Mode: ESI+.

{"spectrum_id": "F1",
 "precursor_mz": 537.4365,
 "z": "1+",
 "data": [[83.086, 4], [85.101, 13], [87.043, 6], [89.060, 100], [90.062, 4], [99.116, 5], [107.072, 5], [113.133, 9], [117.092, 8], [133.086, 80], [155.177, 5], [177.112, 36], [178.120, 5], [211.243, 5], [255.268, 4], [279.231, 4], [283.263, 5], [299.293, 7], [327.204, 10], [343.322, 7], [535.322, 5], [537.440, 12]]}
Likely formula C29H60O8 ([M+H]+, ion C29H61O8+). Class: Organooxygen compounds. (p = 0.97). Retention time: 344 s.
Fragment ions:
- 83.086 C6H11+
- 85.101 C6H13+
- 87.043 C4H7O2+
- 99.116 C7H15+
- 113.133 C8H17+
- 117.092 C6H13O2+
- 211.243 C15H31+
- 283.263 C18H35O2+
- 299.293 C19H39O2+
- 327.204 C14H31O8+
- 343.322 C21H43O3+
- 537.440 C29H61O8+ (precursor)
Candidates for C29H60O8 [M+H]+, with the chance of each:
- CCCCCCCCCCCCCCCOCCOCCOCCOCCOCCOCCOCCO, p=0.37
- CC(C)CCCC(C)CCCC(C)CCOCCOCCOCCOCCOCCOCCOCCO, p=0.03
- not listed, p=0.60

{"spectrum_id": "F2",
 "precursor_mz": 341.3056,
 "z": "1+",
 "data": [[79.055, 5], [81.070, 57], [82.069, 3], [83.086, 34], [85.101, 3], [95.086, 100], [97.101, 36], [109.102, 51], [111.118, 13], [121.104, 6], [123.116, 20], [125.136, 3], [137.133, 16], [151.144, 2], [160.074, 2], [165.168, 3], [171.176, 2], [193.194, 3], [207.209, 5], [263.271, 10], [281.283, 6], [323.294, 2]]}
Ion formula C21H41O3+; adduct and structure open. (p = 0.99). Retention time: 370 s.
Fragment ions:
- 79.055 C6H7+
- 81.070 C6H9+
- 83.086 C6H11+
- 95.086 C7H11+
- 97.101 C7H13+
- 109.102 C8H13+
- 111.118 C8H15+
- 137.133 C10H17+
- 281.283 C19H37O+ loss of C2H4O2

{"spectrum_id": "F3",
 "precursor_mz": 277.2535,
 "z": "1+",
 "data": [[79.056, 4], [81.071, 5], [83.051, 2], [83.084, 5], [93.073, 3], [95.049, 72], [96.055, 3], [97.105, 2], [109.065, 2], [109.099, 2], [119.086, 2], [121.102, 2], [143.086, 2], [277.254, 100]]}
Ion formula C19H33O+; adduct and structure open. (p = 0.99). Retention time: 353 s.
Fragment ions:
- 81.071 C6H9+
- 95.049 C6H7O+
- 277.254 C19H33O+ (precursor)
Candidates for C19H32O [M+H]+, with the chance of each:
- 2-pentadec-14-enylfuran, C=CCCCCCCCCCCCCCc1ccco1, p=0.11
- not listed, p=0.89

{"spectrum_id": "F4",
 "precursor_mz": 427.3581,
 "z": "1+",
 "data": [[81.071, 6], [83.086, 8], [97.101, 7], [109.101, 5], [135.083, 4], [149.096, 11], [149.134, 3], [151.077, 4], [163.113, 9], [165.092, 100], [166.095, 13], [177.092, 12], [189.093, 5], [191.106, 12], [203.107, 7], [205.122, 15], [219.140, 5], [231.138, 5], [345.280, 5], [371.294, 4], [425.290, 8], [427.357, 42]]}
Ion formula C29H47O2+; adduct and structure open. Class: Prenol lipids. (p = 0.94). Retention time: 355 s.
Fragment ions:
- 81.071 C6H9+
- 83.086 C6H11+
- 97.101 C7H13+
- 109.101 C8H13+
- 149.096 C10H13O+
- 151.077 C9H11O2+
- 163.113 C11H15O+
- 165.092 C10H13O2+
- 177.092 C11H13O2+
- 189.093 C12H13O2+
- 191.106 C12H15O2+
- 203.107 C13H15O2+
- 205.122 C13H17O2+
- 231.138 C15H19O2+
- 345.280 C23H37O2+ loss of C6H10
- 427.357 C29H47O2+ (precursor)
Candidates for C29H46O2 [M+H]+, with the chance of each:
- CC(C)=CCCC(C)=CCCC(C)CCCC1(C)CCc2c(C)c(O)c(C)c(C)c2O1, p=0.29
- not listed, p=0.71

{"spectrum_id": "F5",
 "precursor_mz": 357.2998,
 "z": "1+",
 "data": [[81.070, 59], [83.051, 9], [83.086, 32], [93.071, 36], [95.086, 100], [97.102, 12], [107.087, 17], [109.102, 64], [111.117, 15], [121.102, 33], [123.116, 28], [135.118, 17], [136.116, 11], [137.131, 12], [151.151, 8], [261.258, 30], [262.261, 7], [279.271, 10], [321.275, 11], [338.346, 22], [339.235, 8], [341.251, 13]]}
Likely formula C21H40O4 ([M+H]+, ion C21H41O4+). Class: Fatty Acyls. (p = 0.89). Retention time: 341 s.
Fragment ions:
- 81.070 C6H9+
- 83.086 C6H11+
- 93.071 C7H9+
- 95.086 C7H11+
- 97.102 C7H13+
- 109.102 C8H13+
- 111.117 C8H15+
- 121.102 C9H13+
- 123.116 C9H15+
- 135.118 C10H15+
- 261.258 C19H33+ loss of C2H8O4

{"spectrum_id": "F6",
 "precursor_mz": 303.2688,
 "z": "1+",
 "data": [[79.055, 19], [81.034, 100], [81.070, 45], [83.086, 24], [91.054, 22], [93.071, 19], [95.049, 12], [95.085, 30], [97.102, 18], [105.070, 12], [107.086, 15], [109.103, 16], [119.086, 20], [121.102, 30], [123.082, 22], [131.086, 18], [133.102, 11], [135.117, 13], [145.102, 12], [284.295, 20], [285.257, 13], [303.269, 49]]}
Ion formula C21H35O+; adduct and structure open. (p = 1.00). Retention time: 349 s.
Fragment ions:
- 79.055 C6H7+
- 81.034 C5H5O+
- 81.070 C6H9+
- 83.086 C6H11+
- 91.054 C7H7+
- 93.071 C7H9+
- 95.049 C6H7O+
- 95.085 C7H11+
- 97.102 C7H13+
- 105.070 C8H9+
- 107.086 C8H11+
- 119.086 C9H11+
- 121.102 C9H13+
- 123.082 C8H11O+
- 131.086 C10H11+
- 133.102 C10H13+
- 135.117 C10H15+
- 145.102 C11H13+
- 285.257 C21H33+ loss of H2O
- 303.269 C21H35O+ (precursor)
Candidates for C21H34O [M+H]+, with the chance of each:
- 2-[(8Z,11Z)-heptadeca-8,11-dienyl]furan, CCCCCC=CCC=CCCCCCCCc1ccco1, p=0.11
- not listed, p=0.89

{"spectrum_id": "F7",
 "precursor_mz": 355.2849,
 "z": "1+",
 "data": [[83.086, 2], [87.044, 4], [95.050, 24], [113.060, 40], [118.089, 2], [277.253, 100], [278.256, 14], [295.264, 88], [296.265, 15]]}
Likely formula C21H38O4 ([M+H]+, ion C21H39O4+). (p = 0.97). Retention time: 358 s.
Fragment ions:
- 95.050 C6H7O+
- 113.060 C6H9O2+
- 277.253 C19H33O+ loss of C2H6O3
- 295.264 C19H35O2+ loss of C2H4O2
Candidates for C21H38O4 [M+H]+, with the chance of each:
- Persenone B, CCCCCCCCCCCCCC=CC(=O)CC(O)COC(C)=O, p=0.45
- C=CCCCCCCCC(O)C1CC(OC(C)=O)C(CCCCC)O1, p=0.03
- not listed, p=0.52

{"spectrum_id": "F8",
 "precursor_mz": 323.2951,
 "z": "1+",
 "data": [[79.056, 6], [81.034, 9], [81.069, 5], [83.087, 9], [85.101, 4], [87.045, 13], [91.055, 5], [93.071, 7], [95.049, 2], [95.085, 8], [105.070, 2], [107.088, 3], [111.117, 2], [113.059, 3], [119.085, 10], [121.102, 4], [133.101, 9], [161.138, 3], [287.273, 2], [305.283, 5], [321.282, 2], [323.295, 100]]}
Ion formula C21H39O2+; adduct and structure open. (p = 0.99). Retention time: 346 s.
Fragment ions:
- 81.034 C5H5O+
- 81.069 C6H9+
- 83.087 C6H11+
- 85.101 C6H13+
- 87.045 C4H7O2+
- 91.055 C7H7+
- 93.071 C7H9+
- 95.049 C6H7O+
- 95.085 C7H11+
- 105.070 C8H9+
- 111.117 C8H15+
- 119.085 C9H11+
- 121.102 C9H13+
- 133.101 C10H13+
- 287.273 C21H35+ loss of 2 H2O
- 305.283 C21H37O+ loss of H2O
- 323.295 C21H39O2+ (precursor)

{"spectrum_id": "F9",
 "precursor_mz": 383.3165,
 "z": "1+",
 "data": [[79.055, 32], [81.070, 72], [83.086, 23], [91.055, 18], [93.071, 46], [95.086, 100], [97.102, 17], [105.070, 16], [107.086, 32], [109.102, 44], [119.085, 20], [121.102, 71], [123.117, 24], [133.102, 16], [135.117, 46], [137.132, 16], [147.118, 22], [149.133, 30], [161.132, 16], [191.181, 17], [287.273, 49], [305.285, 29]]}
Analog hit: Avocadene 2-acetate | C=CCCCCCCCCCCCC(O)CC(CO)OC(C)=O | [M+H]+ | delta +54.0470 | +C4H6. So [M+H]+ of C23H42O4. The formula is firmer than the structure. Retention time: 346 s.
Fragment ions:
- 79.055 C6H7+
- 81.070 C6H9+
- 83.086 C6H11+
- 91.055 C7H7+
- 93.071 C7H9+
- 95.086 C7H11+
- 97.102 C7H13+
- 105.070 C8H9+
- 107.086 C8H11+
- 109.102 C8H13+
- 121.102 C9H13+
- 123.117 C9H15+
- 133.102 C10H13+
- 135.117 C10H15+
- 147.118 C11H15+
- 149.133 C11H17+
- 161.132 C12H17+
- 191.181 C14H23+
- 287.273 C21H35+ loss of C2H8O4
- 305.285 C21H37O+ loss of C2H6O3

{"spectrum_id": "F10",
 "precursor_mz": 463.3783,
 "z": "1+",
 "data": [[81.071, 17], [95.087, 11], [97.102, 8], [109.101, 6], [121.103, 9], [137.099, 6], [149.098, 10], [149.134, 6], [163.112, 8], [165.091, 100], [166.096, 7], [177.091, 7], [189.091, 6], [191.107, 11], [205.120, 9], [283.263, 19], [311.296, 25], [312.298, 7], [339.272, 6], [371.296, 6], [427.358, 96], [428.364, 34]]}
Likely formula C29H50O4 ([M+H]+, ion C29H51O4+). Class: Prenol lipids. (p = 0.96). Retention time: 358 s.
Fragment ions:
- 81.071 C6H9+
- 97.102 C7H13+
- 109.101 C8H13+
- 163.112 C11H15O+
- 165.091 C10H13O2+
- 177.091 C11H13O2+
- 189.091 C12H13O2+
- 191.107 C12H15O2+
- 283.263 C18H35O2+
- 311.296 C20H39O2+
- 427.358 C29H47O2+ loss of 2 H2O
Candidates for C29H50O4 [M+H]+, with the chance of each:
- Cc1c(C)c2c(c(C)c1O)CCC(C)(CCCC(C)CCCC(C)(O)CCCC(C)(C)O)O2, p=0.11
- Cc1c(C)c2c(c(C)c1O)CC(OO)C(C)(CCCC(C)CCCC(C)CCCC(C)C)O2, p=0.03
- not listed, p=0.86

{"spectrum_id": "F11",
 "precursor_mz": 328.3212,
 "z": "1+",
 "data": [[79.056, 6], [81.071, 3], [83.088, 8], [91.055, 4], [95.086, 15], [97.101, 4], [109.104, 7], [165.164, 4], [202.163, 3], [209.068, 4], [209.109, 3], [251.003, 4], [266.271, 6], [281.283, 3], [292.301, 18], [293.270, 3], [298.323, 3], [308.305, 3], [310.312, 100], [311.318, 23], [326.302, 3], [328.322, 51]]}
Likely formula C20H41NO2 ([M+H]+, ion C20H42NO2+). (p = 0.81). Retention time: 342 s.
Fragment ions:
- 95.086 C7H11+
- 165.164 C12H21+
- 292.301 C20H38N+ loss of 2 H2O
- 310.312 C20H40NO+ loss of H2O
- 328.322 C20H42NO2+ (precursor)

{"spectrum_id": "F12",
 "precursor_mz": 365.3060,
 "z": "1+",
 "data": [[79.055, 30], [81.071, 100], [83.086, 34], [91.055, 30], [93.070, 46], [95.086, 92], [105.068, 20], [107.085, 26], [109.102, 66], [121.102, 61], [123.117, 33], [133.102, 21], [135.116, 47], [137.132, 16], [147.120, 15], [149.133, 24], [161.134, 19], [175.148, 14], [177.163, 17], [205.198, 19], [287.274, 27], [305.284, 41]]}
Ion formula C23H41O3+; adduct and structure open. (p = 1.00). Retention time: 345 s.
Fragment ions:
- 79.055 C6H7+
- 81.071 C6H9+
- 83.086 C6H11+
- 91.055 C7H7+
- 93.070 C7H9+
- 95.086 C7H11+
- 107.085 C8H11+
- 109.102 C8H13+
- 121.102 C9H13+
- 123.117 C9H15+
- 133.102 C10H13+
- 135.116 C10H15+
- 149.133 C11H17+
- 161.134 C12H17+
- 175.148 C13H19+
- 287.274 C21H35+ loss of C2H6O3
- 305.284 C21H37O+ loss of C2H4O2

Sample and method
Sample origin: Homo sapiens
MS platform: maXis
Study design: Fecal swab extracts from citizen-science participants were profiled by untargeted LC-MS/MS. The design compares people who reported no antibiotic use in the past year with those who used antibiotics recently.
Method: RP C18 LC-MS/MS positive, maXis qTOF
Material: feces (swab extract)
Extract: 90% ethanol
Dataset: AMG 500 antibiotics 09222016
Accession: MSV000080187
